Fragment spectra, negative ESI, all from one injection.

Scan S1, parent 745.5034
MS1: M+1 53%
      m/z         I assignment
 255.2330      1.00 C16H31O2-
 279.2330      0.89 C18H31O2-
 745.5033      0.84 C40H74O10P- (precursor)
 152.9967      0.13
  68.0438      0.08
  68.0399      0.08
 256.2367      0.06
  78.9591      0.06    O3P-
 280.2361      0.04
 215.0756      0.03
  96.9604      0.03
Assignment: phosphatidylglycerol (or its isomer BMP); PG 16:0_18:2; C40H75O10P; [M-H]-. RT = 18.1 min Energy setting: 30.

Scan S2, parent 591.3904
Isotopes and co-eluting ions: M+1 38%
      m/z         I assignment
 591.3903      1.00 C34H55O8- (precursor)
 149.0607      0.71 C9H9O2-
 113.0244      0.61 C5H5O3-
  85.0295      0.38 C4H5O2-
  75.0087      0.31 C2H3O3-
  59.0139      0.22 C2H3O2-
 400.3340      0.21 C27H44O2-•
  99.0087      0.18 C4H3O3-
  71.0139      0.15 C3H3O2-
 415.3583      0.12 C28H47O2-
  95.0138      0.11 C5H3O2-
 175.0247      0.11 C6H7O6-
 117.0193      0.10 C4H5O4-
  87.0088      0.10 C3H3O3-
Assignment: Ion formula C34H55O8-; adduct and structure open. Likely class: Prenol lipids. RT = 16.1 min Energy setting: 30.

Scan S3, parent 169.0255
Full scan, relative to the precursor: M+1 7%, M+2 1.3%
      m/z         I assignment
  61.9883      1.00
  84.0092      0.74 C3H2NO2-
 101.9809      0.58
  62.9686      0.33
 129.8950      0.33
Assignment: Ion formula C6H5N2O4-; adduct and structure open. RT = 15.2 min Energy setting: 30.

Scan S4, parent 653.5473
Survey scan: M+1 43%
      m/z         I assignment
  84.0090      1.00 C3H2NO2-
 342.3008      0.30 C20H40NO3-
 568.5289      0.18 C35H70NO4-
  84.0452      0.13 C4H6NO-
 310.2768      0.08
 294.2806      0.05 C19H36NO-
Assignment: Level 4: C38H73N2O6-. RT = 17.5 min Energy setting: 30.

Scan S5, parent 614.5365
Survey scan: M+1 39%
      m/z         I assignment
 342.3012      1.00 C20H40NO3-
 568.5312      0.74 C35H70NO4-
  84.0454      0.61 C4H6NO-
 239.2388      0.22
 294.2817      0.21
 310.2740      0.20 C19H36NO2-
 100.0406      0.16 C4H6NO2-
 356.3175      0.16 C21H42NO3-
 569.5354      0.13
 187.2197      0.08
Assignment: Ion formula C36H72NO6-; adduct and structure open. Likely class: Sphingolipids. RT = 17.5 min Energy setting: 30.

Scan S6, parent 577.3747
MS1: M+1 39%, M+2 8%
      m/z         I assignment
 577.3740      1.00 C33H53O8- (precursor)
 113.0243      0.56 C5H5O3-
 135.0450      0.32 C8H7O2-
  85.0294      0.32 C4H5O2-
  75.0087      0.20 C2H3O3-
  59.0137      0.16 C2H3O2-
 175.0245      0.16 C6H7O6-
  99.0087      0.15 C4H3O3-
 401.3426      0.11 C27H45O2-
  71.0138      0.10 C3H3O2-
 386.3172      0.09 C26H42O2-•
  95.0136      0.08 C5H3O2-
 117.0192      0.07 C4H5O4-
  87.0086      0.07 C3H3O3-
Assignment: Ion formula C33H53O8-; adduct and structure open. RT = 15.8 min Energy setting: 30.

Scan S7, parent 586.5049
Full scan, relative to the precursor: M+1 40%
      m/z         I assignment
 328.2860      1.00 C19H38NO3-
 540.4999      0.79 C33H66NO4-
  84.0455      0.43 C4H6NO-
 296.2600      0.18 C18H34NO2-
 280.2644      0.16 C18H34NO-
 225.2216      0.13 C15H29O-
 541.5035      0.11
 342.3014      0.09 C20H40NO3-
 329.2898      0.07
  59.0139      0.07 C2H3O2-
 286.2756      0.05 C17H36NO2-
 100.0403      0.05 C4H6NO2-
 146.0825      0.03
  60.0580      0.03
Assignment: Ion formula C34H68NO6-; adduct and structure open. Likely class: Sphingolipids. RT = 15.3 min Energy setting: 30.

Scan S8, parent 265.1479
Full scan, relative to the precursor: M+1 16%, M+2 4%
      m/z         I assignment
 265.1477      1.00 C12H25O4S- (precursor)
  96.9600      0.48   HO4S-
  61.9883      0.05
 129.9757      0.03
Assignment: Ion formula C12H25O4S-; adduct and structure open. Likely class: Organic sulfuric acids and derivatives. RT = 18.0 min Energy setting: 30.

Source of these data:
Acquired on: Thermo Scientific Q Exactive Plus
